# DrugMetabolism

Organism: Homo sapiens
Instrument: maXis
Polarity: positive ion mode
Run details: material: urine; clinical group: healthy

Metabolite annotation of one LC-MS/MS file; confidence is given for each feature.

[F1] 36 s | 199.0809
156.062; 16.6 | 157.065; 3.1 | 171.085; 100.0 [C6H11N4O2+ loss of CO] | 172.089; 4.6 | 199.081; 17.5 [precursor]
ID: C7H11N4O3+; most likely C7H10N4O3 as [M+H]+. No structure assigned.

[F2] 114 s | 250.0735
118.029; 27.6 [C7H4NO+] | 144.045; 35.0 | 146.023; 56.2 | 162.055; 47.2 [C9H8NO2+ loss of H8O3S] | 186.057; 27.1 [C8H12NO2S+ loss of CH2O2 + H2O] | 191.035; 42.5 [C7H11O4S+ loss of C2H5NO] | 204.068; 100.0 [C8H14NO3S+ loss of CH2O2] | 208.062; 25.9 [C7H14NO4S+ loss of C2H2O] | 232.061; 35.6 [C9H14NO4S+ loss of H2O] | 233.080; 30.8
ID: C9H16NO5S+; most likely C9H15NO5S as [M+H]+. No structure assigned.
Chance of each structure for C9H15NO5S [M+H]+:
  CC(=O)NC(CSCC(C)C(=O)O)C(=O)O, p=32%
  CC(=O)NC(CSCCCC(=O)O)C(=O)O (in silico), p=7%
  3-[(2R)-2-acetamido-2-carboxyethyl]sulfanylbutanoic acid, CC(=O)NC(CSC(C)CC(=O)O)C(=O)O, p=3%
  not listed, p=58%

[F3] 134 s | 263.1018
130.059; 11.3 | 157.072; 100.0 | 158.056; 15.5 | 158.074; 12.6 | 175.084; 93.4 [C10H11N2O+ loss of C3H4O3] | 203.078; 23.1 | 217.095; 26.0 [C12H13N2O2+ loss of CH2O2] | 221.090; 53.9 [C11H13N2O3+ loss of C2H2O] | 245.091; 29.1 [C13H13N2O3+ loss of H2O] | 263.102; 49.2 [precursor]
ID: C13H15N2O4+; most likely C13H14N2O4 as [M+H]+. No structure assigned.

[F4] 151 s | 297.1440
134.093; 60.3 | 192.098; 100.0 | 197.128; 49.0 [C10H17N2O2+] | 209.126; 27.8 [C11H17N2O2+ loss of C3H4O3] | 239.139; 97.8 [C12H19N2O3+ loss of C2H2O2] | 240.140; 25.7 | 251.136; 32.1 [C13H19N2O3+ loss of CH2O2] | 255.131; 45.6 [C12H19N2O4+ loss of C2H2O] | 279.130; 56.3 [C14H19N2O4+ loss of H2O] | 297.144; 82.0 [precursor]
ID: C14H21N2O5+; most likely C14H20N2O5 as [M+H]+. No structure assigned. Class: Carboxylic acids and derivatives.
Chance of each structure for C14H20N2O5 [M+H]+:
  CC(=O)NC(CCCCn1cccc1C(=O)CO)C(=O)O (in silico), p=11%
  CC(=O)NC(CCCCn1c(C=O)ccc1CO)C(=O)O (in silico), p=3%
  not listed, p=86%

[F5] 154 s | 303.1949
147.115; 10.6 [C11H15+] | 159.110; 12.8 | 197.129; 13.6 | 211.148; 31.2 [C16H19+ loss of C3H8O3] | 239.142; 10.0 [C17H19O+ loss of C2H8O2] | 239.178; 23.9 [C18H23+ loss of CH2O2 + H2O] | 257.150; 29.5 [C17H21O2+ loss of C2H6O] | 285.184; 100.0 [C19H25O2+ loss of H2O] | 286.187; 17.3 | 303.193; 69.9 [precursor]
ID: Composition C19H27O3+; not identified further.
Chance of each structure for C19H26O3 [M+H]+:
  formestane, CC12CCC3C(CCC4=C(O)C(=O)CCC43C)C1CCC2=O, p=10%
  not listed, p=90%

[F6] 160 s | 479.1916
107.045; 18.8 | 133.061; 9.8 | 147.077; 12.1 | 159.073; 12.8 | 250.109; 6.0 | 267.136; 100.0 [C18H19O2+] | 268.141; 28.2 | 281.148; 10.4 | 285.148; 58.6 [C18H21O3+] | 286.151; 17.5
ID: C24H31O10+; most likely C24H30O10 as [M+H]+. No structure assigned.
Chance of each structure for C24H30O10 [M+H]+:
  Enterodiol glucuronide, O=C(O)C1OC(Oc2cccc(CC(CO)C(CO)Cc3cccc(O)c3)c2)C(O)C(O)C1O, p=15%
  not listed, p=85%

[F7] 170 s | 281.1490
134.092; 84.5 | 148.111; 37.0 [C10H14N+] | 175.120; 15.4 | 176.105; 43.6 [C11H14NO+] | 177.106; 16.0 | 197.129; 22.9 [C10H17N2O2+ loss of C4H4O2] | 239.139; 100.0 [C12H19N2O3+ loss of C2H2O] | 240.142; 19.9 | 253.154; 63.8 [C13H21N2O3+ loss of CO] | 281.150; 49.3 [precursor]
ID: Composition C14H21N2O4+; not identified further. Class: Carboxylic acids and derivatives.
Chance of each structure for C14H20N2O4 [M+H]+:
  CC(=O)NC(CCCCn1c(C)ccc1C=O)C(=O)O (in silico), p=14%
  CC(=O)NC1C=CC(CCC(NC(C)=O)C(=O)O)C=C1, p=9%
  CC(=O)NC(CCCCn1cccc1C(C)=O)C(=O)O (in silico), p=4%
  not listed, p=73%

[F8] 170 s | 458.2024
141.014; 5.4 | 151.072; 62.8 | 152.076; 4.2 | 159.026; 3.3 | 175.074; 4.0 [C11H11O2+] | 247.132; 38.3 [C15H19O3+] | 248.137; 4.4 | 265.143; 100.0 [C15H21O4+] | 266.146; 16.2 | 458.203; 27.5 [precursor]
ID: C21H32NO10+; most likely C21H28O10 as [M+NH4]+. No structure assigned.
Chance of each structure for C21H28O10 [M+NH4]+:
  gamma-CEHC glucuronide, Cc1c(OC2OC(C(=O)O)C(O)C(O)C2O)cc2c(c1C)OC(C)(CCC(=O)O)CC2, p=22%
  not listed, p=78%

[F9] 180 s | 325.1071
123.040; 47.9 | 135.039; 55.7 | 173.056; 42.9 | 203.072; 24.7 | 249.088; 23.9 [C17H13O2+ loss of C2H4O3] | 255.066; 52.5 [C15H11O4+ loss of C4H6O] | 277.086; 54.6 [C18H13O3+ loss of CH4O2] | 289.085; 48.1 [C19H13O3+ loss of 2 H2O] | 307.098; 81.7 [C19H15O4+ loss of H2O] | 325.106; 100.0 [precursor]
ID: Composition C19H17O5+; not identified further.

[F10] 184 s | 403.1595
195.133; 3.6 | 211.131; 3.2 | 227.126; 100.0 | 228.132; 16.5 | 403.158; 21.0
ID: Composition C16H28NaO10+; not identified further.

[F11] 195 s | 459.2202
249.183; 3.0 | 281.170; 6.4 | 283.187; 100.0 [C14H28NaO4+] | 284.193; 13.4 | 285.138; 3.6 | 457.211; 3.9 | 459.221; 73.6 [precursor]
ID: C20H36NaO10+; most likely C20H36O10 as [M+Na]+. No structure assigned.

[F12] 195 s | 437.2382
137.094; 5.1 | 179.177; 13.0 [C13H23+] | 189.162; 23.8 [C14H21+] | 197.188; 15.2 [C13H25O+] | 207.173; 42.0 [C14H23O+] | 208.176; 4.2 | 225.184; 100.0 [C14H25O2+] | 226.190; 12.5 | 243.193; 20.2 [C14H27O3+] | 261.205; 22.2 [C14H29O4+]
ID: C20H37O10+; most likely C20H36O10 as [M+H]+. No structure assigned.

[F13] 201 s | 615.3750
129.087; 14.0 | 349.288; 9.1 | 367.299; 14.5 | 385.309; 100.0 [C26H41O2+] | 386.314; 39.0 | 403.321; 63.5 [C26H43O3+] | 404.327; 19.4 | 440.340; 7.8 | 579.352; 9.1 [C32H51O9+ loss of 2 H2O] | 580.360; 7.6
ID: C32H55O11+; most likely C32H54O11 as [M+H]+. No structure assigned.

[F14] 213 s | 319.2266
121.096; 6.2 | 165.130; 5.5 | 177.124; 7.2 | 197.156; 6.2 | 213.164; 5.4 [C16H21+] | 255.209; 10.4 [C19H27+ loss of CH2O2 + H2O] | 273.219; 30.2 [C19H29O+ loss of CH2O2] | 301.215; 25.5 [C20H29O2+ loss of H2O] | 317.205; 6.2 | 319.227; 100.0 [precursor]
ID: Composition C20H31O3+; not identified further.
Chance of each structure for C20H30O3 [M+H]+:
  Steviol, C=C1CC23CCC4C(C)(C(=O)O)CCCC4(C)C2CCC1(O)C3, p=36%
  not listed, p=64%
